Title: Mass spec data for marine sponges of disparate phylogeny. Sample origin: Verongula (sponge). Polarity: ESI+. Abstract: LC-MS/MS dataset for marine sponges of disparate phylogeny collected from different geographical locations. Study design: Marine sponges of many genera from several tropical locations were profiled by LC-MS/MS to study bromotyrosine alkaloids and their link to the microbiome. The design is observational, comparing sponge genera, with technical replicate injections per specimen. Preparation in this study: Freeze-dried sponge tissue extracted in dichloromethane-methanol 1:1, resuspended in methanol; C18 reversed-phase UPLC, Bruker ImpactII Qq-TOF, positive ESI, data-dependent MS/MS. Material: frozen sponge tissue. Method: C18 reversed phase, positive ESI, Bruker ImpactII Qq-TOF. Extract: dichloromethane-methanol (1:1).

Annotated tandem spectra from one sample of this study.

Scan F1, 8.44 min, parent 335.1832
93.0701=14 C7H9+
107.0853=12 C8H11+
135.1173=13 C10H15+
197.9684=14
229.1200=40 C13H18NaO2+
303.1567=190 C16H24NaO4+
304.1610=37
315.2336=19
333.2408=14
335.1828=999 C17H28NaO5+ (precursor)
Interpretation: Likely formula C17H28O5 ([M+Na]+, ion C17H28NaO5+).

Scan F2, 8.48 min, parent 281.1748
93.0702=108 C7H9+
105.0701=303 C8H9+
107.0857=204 C8H11+
119.0855=380 C9H11+
121.1014=132 C9H13+
133.1009=147 C10H13+
145.1013=124 C11H13+
147.1164=240 C11H15+
159.1167=166 C12H15+
161.1323=999 C12H17+
162.1352=124
171.1161=126
175.1123=98 C12H15O+
175.1480=104 C13H19+
185.1324=149 C14H17+
189.1275=366 C13H17O+
190.1344=333
203.1429=267 C14H19O+
213.1268=153 C15H17O+
231.1375=328 C15H19O2+
249.1491=174 C15H21O3+
281.1748=125 C16H25O4+ (precursor)
Interpretation: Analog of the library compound (COC(=O)C1=CC(O)C23OOC1CC2(C)CCC3C(C)C); mass difference -15.9949, -O. 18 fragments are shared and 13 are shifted. That gives C16H24O4 ([M+H]+). The formula is firmer than the structure.

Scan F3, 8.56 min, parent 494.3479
96.0811=185 C6H10N+
114.0914=135 C6H12NO+
142.0861=999 C7H12NO2+
143.0897=75
160.0966=80 C7H14NO3+
476.3370=727 C28H46NO5+
477.3409=232
494.3483=43 C28H48NO6+ (precursor)
Interpretation: Likely formula C28H47NO6 ([M+H]+, ion C28H48NO6+).

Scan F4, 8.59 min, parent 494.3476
96.0809=180 C6H10N+
114.0914=154 C6H12NO+
142.0860=999 C7H12NO2+
143.0894=65
160.0968=106 C7H14NO3+
476.3366=780 C28H46NO5+
477.3406=225
478.3430=41
Interpretation: Likely formula C28H47NO6 ([M+H]+, ion C28H48NO6+).

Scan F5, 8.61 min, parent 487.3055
69.0704=120 C5H9+
81.0703=42 C6H9+
95.0857=45 C7H11+
107.0856=52 C8H11+
111.1168=105 C8H15+
135.1168=53 C10H15+
191.1790=75 C14H23+
193.0863=46 C11H13O3+
299.1644=44 C19H23O3+
379.2630=44 C26H35O2+
409.2732=137 C27H37O3+
427.2840=999 C27H39O4+
428.2875=283
429.2906=51
445.2950=40 C27H41O5+
Interpretation: The ion is C29H43O6+.

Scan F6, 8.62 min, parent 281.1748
93.0702=83 C7H9+
105.0699=256 C8H9+
107.0856=137 C8H11+
119.0855=351 C9H11+
121.1015=120 C9H13+
133.1012=119 C10H13+
145.1009=97 C11H13+
147.1168=187 C11H15+
157.1008=83
159.1168=155 C12H15+
161.1324=999 C12H17+
162.1358=118
171.1166=118 C13H15+
175.1121=118 C12H15O+
175.1481=101 C13H19+
185.1325=165 C14H17+
189.1273=369 C13H17O+
190.1346=330
203.1431=233 C14H19O+
213.1272=138 C15H17O+
231.1380=341 C15H19O2+
249.1487=160 C15H21O3+
Interpretation: Level 3: related to the [M+H]+ ion of a known compound, COC(=O)C1=CC(O)C23OOC1CC2(C)CCC3C(C)C, with -O (-15.9949 Da). (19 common, 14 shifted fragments) Likely C16H24O4, observed as [M+H]+. Treat the relationship as a lead only.

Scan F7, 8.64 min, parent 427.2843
69.0705=152 C5H9+
81.0702=61 C6H9+
95.0860=70 C7H11+
105.0699=47 C8H9+
107.0858=72 C8H11+
109.1011=64 C8H13+
111.1169=163 C8H15+
119.0855=90 C9H11+
121.1012=57 C9H13+
131.0858=44 C10H11+
175.0753=78 C11H11O2+
191.1795=102 C14H23+
193.0867=85 C11H13O3+
223.0977=53 C12H15O4+
317.1754=65 C19H25O4+
379.2633=112 C26H35O2+
381.2790=44 C26H37O2+
391.2635=82 C27H35O2+
397.2747=54 C26H37O3+
409.2739=192 C27H37O3+
410.2784=64
427.2843=999 C27H39O4+ (precursor)
Interpretation: The ion is C27H39O4+.

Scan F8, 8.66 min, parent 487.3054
69.0702=127 C5H9+
81.0700=45 C6H9+
95.0855=40 C7H11+
107.0854=50 C8H11+
111.1170=120 C8H15+
135.1165=47 C10H15+
191.1790=64 C14H23+
193.0857=51 C11H13O3+
299.1641=42 C19H23O3+
379.2626=47 C26H35O2+
409.2734=136 C27H37O3+
427.2839=999 C27H39O4+
428.2874=276
429.2907=49
445.2943=45 C27H41O5+
Interpretation: The ion is C29H43O6+.

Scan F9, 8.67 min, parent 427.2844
69.0706=134 C5H9+
81.0704=58 C6H9+
95.0856=58 C7H11+
105.0704=49 C8H9+
107.0859=75 C8H11+
111.1167=166 C8H15+
119.0858=74 C9H11+
121.1007=50 C9H13+
131.0858=50 C10H11+
135.1171=55 C10H15+
157.0644=46 C11H9O+
175.0759=71 C11H11O2+
191.1795=88 C14H23+
193.0853=55 C11H13O3+
223.0976=67 C12H15O4+
317.1756=52 C19H25O4+
379.2632=108 C26H35O2+
380.2667=47
391.2623=89 C27H35O2+
409.2741=189 C27H37O3+
410.2768=49
427.2841=999 C27H39O4+ (precursor)
Interpretation: The ion is C27H39O4+.

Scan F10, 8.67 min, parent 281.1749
105.0699=320 C8H9+
107.0856=171 C8H11+
119.0857=351 C9H11+
121.1012=115 C9H13+
133.1010=150 C10H13+
145.1008=139 C11H13+
147.1169=220 C11H15+
157.1008=114
159.1167=143 C12H15+
161.1322=999 C12H17+
162.1354=113
171.1166=297 C13H15+
175.1111=117
175.1481=120 C13H19+
185.1323=327 C14H17+
189.1271=405 C13H17O+
190.1343=328
203.1430=251 C14H19O+
213.1269=146 C15H17O+
231.1376=433 C15H19O2+
245.1539=187
249.1483=241 C15H21O3+
Interpretation: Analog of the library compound (COC(=O)C1=CC(O)C23OOC1CC2(C)CCC3C(C)C); mass difference -15.9949, -O. (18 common, 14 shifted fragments) That gives C16H24O4 ([M+H]+). The formula is firmer than the structure.

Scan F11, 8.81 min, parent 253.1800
91.0540=40 C7H7+
93.0703=153 C7H9+
105.0699=139 C8H9+
107.0857=83 C8H11+
119.0855=205 C9H11+
121.1010=97 C9H13+
133.1010=151 C10H13+
161.1323=56 C12H17+
175.1479=999 C13H19+
176.1516=137
179.1424=250
193.1585=49 C13H21O+
203.1427=91 C14H19O+
221.1530=485 C14H21O2+
222.1564=87
253.1785=155 C15H25O3+ (precursor)
Interpretation: Likely formula C15H24O3 ([M+H]+, ion C15H25O3+).

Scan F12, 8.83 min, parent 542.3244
86.0966=172 C5H12N+
104.1069=480 C5H14NO+
124.9996=140 C2H6O4P+
166.0622=42 C5H13NO3P+
184.0727=999 C9H12O4+•
185.0763=54
542.3226=696 C28H49NO7P+ (precursor)
Interpretation: [M+H]+ of LPC 20:5, C28H48NO7P (rule-based lipid annotation).

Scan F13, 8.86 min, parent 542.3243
86.0970=164 C5H12N+
104.1072=486 C5H14NO+
124.9998=154 C2H6O4P+
184.0731=999 C5H15NO4P+
185.0770=54
542.3234=724 C28H49NO7P+ (precursor)
Interpretation: Level 3: LPC 20:5 | C28H48NO7P | [M+H]+.

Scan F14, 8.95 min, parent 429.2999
95.0859=76 C7H11+
105.0699=48 C8H9+
107.0856=67 C8H11+
109.1016=50 C8H13+
119.0853=181 C9H11+
123.1166=60 C9H15+
129.0696=50 C10H9+
131.0849=60 C10H11+
135.0806=98 C9H11O+
147.0804=50 C10H11O+
155.0863=45 C12H11+
157.0647=70 C11H9O+
157.1008=45 C12H13+
175.0750=153 C11H11O2+
193.0876=64
381.2781=204 C26H37O2+
382.2816=57
393.2785=85 C27H37O2+
399.2899=57 C26H39O3+
411.2889=212 C27H39O3+
412.2937=64
429.2996=999 C27H41O4+ (precursor)
Interpretation: The ion is C27H41O4+.

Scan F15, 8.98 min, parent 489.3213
81.0702=54 C6H9+
95.0859=93 C7H11+
109.1013=69 C8H13+
123.1172=49 C9H15+
131.0856=45 C10H11+
159.0805=48 C11H11O+
193.0863=47 C11H13O3+
193.1951=58 C14H25+
381.2792=56 C26H37O2+
393.2791=46 C27H37O2+
411.2893=166 C27H39O3+
412.2932=41
429.2997=999 C27H41O4+
430.3035=273
431.3070=47
447.3108=46 C27H43O5+
Interpretation: The ion is C29H45O6+.

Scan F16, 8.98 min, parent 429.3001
81.0700=52 C6H9+
95.0857=96 C7H11+
105.0705=69 C8H9+
107.0858=94 C8H11+
109.1013=85 C8H13+
119.0853=179 C9H11+
131.0853=60 C10H11+
135.0805=91 C9H11O+
157.0647=78 C11H9O+
159.0801=52 C11H11O+
175.0755=149 C11H11O2+
193.0871=55 C11H13O3+
193.1947=87 C14H25+
223.0965=53 C12H15O4+
365.2846=52 C26H37O+
381.2798=179 C26H37O2+
382.2839=79
393.2784=82 C27H37O2+
399.2892=73 C26H39O3+
411.2889=251 C27H39O3+
412.2917=55
429.3002=999 C27H41O4+ (precursor)
Interpretation: The ion is C27H41O4+.

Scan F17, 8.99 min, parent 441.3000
69.0705=122 C5H9+
83.0864=61 C6H11+
107.0857=67 C8H11+
109.1019=58 C8H13+
119.0860=47 C9H11+
125.1326=95 C9H17+
135.1163=58 C10H15+
175.0751=47 C11H11O2+
193.0867=48 C11H13O3+
205.1952=48 C15H25+
223.0966=74 C12H15O4+
268.2639=52
299.2583=59 C18H35O3+
317.1743=50 C19H25O4+
363.2693=49 C26H35O+
381.2779=125 C26H37O2+
393.2787=87 C27H37O2+
405.2803=52 C28H37O2+
423.2898=180 C28H39O3+
424.2942=59
441.3003=999 C28H41O4+ (precursor)
Interpretation: Tentative composition C28H41O4+.

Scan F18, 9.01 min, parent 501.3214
69.0704=103 C5H9+
83.0859=84 C6H11+
107.0858=58 C8H11+
125.1324=62 C9H17+
135.1170=53 C10H15+
193.0862=56 C11H13O3+
205.1956=46 C15H25+
299.1642=44 C19H23O3+
393.2791=42 C27H37O2+
423.2898=117 C28H39O3+
441.3002=999 C28H41O4+
442.3036=280
443.3067=54
459.3110=48 C28H43O5+
Interpretation: The ion is C30H45O6+.

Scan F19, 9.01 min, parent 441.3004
69.0706=102 C5H9+
81.0702=57 C6H9+
83.0863=75 C6H11+
95.0865=41 C7H11+
99.0448=47 C5H7O2+
105.0701=48 C8H9+
107.0861=55 C8H11+
109.1009=48 C8H13+
125.1327=99 C9H17+
131.0854=54 C10H11+
135.1170=41 C10H15+
175.0756=62 C11H11O2+
193.0866=72 C11H13O3+
205.1951=47 C15H25+
223.0969=59 C12H15O4+
299.1637=60 C19H23O3+
317.1778=41
393.2796=88 C27H37O2+
405.2802=70 C28H37O2+
423.2892=178 C28H39O3+
424.2941=55
441.3007=999 C28H41O4+ (precursor)
Interpretation: The ion is C28H41O4+.

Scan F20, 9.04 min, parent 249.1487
79.0546=242 C6H7+
91.0547=262 C7H7+
93.0703=213 C7H9+
94.0779=339
95.0494=186 C6H7O+
105.0702=443 C8H9+
107.0855=280 C8H11+
109.0651=232 C7H9O+
111.0443=235 C6H7O2+
119.0858=307 C9H11+
135.1170=210 C10H15+
143.0855=200 C11H11+
145.1007=242 C11H13+
147.0800=207 C10H11O+
161.0965=302 C11H13O+
161.1324=174 C12H17+
171.1168=354 C13H15+
189.1269=203 C13H17O+
204.1508=303 C14H20O+•
217.1223=860 C14H17O2+
232.1457=284 C15H20O2+•
249.1487=999 C15H21O3+ (precursor)
Interpretation: The ion is C15H21O3+.

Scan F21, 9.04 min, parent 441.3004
69.0706=112 C5H9+
81.0703=51 C6H9+
83.0861=91 C6H11+
93.0699=38 C7H9+
107.0860=61 C8H11+
121.1009=39 C9H13+
125.1326=94 C9H17+
135.1172=56 C10H15+
159.0812=38 C11H11O+
169.1014=39 C13H13+
175.0752=67 C11H11O2+
193.0859=70 C11H13O3+
195.1161=40
205.1952=58 C15H25+
223.0969=41 C12H15O4+
299.1637=50 C19H23O3+
317.1756=52 C19H25O4+
393.2789=112 C27H37O2+
405.2793=66 C28H37O2+
423.2893=162 C28H39O3+
424.2935=52
441.2997=999 C28H41O4+ (precursor)
Interpretation: The ion is C28H41O4+.

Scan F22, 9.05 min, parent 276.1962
81.0699=64 C6H9+
93.0698=39 C7H9+
107.0853=45 C8H11+
109.0645=48 C7H9O+
111.0436=37 C6H7O2+
119.0866=35 C9H11+
125.0467=82 C6H7NO2+•
126.0543=46 C6H8NO2+
135.1179=33 C10H15+
137.0595=292 C8H9O2+
140.0705=380 C7H10NO2+
141.0736=42
244.1693=50 C16H22NO+
249.1848=36 C16H25O2+
276.1956=999 C17H26NO2+ (precursor)
Interpretation: The ion is C17H26NO2+.

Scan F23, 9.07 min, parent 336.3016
70.0661=57 C4H8N+
83.0604=30 C4H7N2+
95.0607=535 C5H7N2+
96.0631=41
112.0870=380 C5H10N3+
155.0631=120
161.1324=31 C12H17+
216.0837=41
229.1187=33
278.8840=31
303.1556=54
325.6676=29
336.3011=999 C20H38N3O+ (precursor)
Interpretation: Likely formula C20H37N3O ([M+H]+, ion C20H38N3O+).

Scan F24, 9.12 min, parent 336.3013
83.0607=32 C4H7N2+
95.0608=776 C5H7N2+
96.0638=48
112.0872=483 C5H10N3+
155.0640=46
231.1382=33
336.3014=999 C20H38N3O+ (precursor)
Interpretation: Likely formula C20H37N3O ([M+H]+, ion C20H38N3O+). Class: Fatty Acyls.

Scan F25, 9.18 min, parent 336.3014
95.0607=603 C5H7N2+
96.0633=27
112.0870=398 C5H10N3+
155.0645=31
161.1323=72 C12H17+
197.9677=31
231.1381=48
318.2417=54
336.3006=999 C20H38N3O+ (precursor)
Interpretation: Likely formula C20H37N3O ([M+H]+, ion C20H38N3O+). Class: Fatty Acyls.
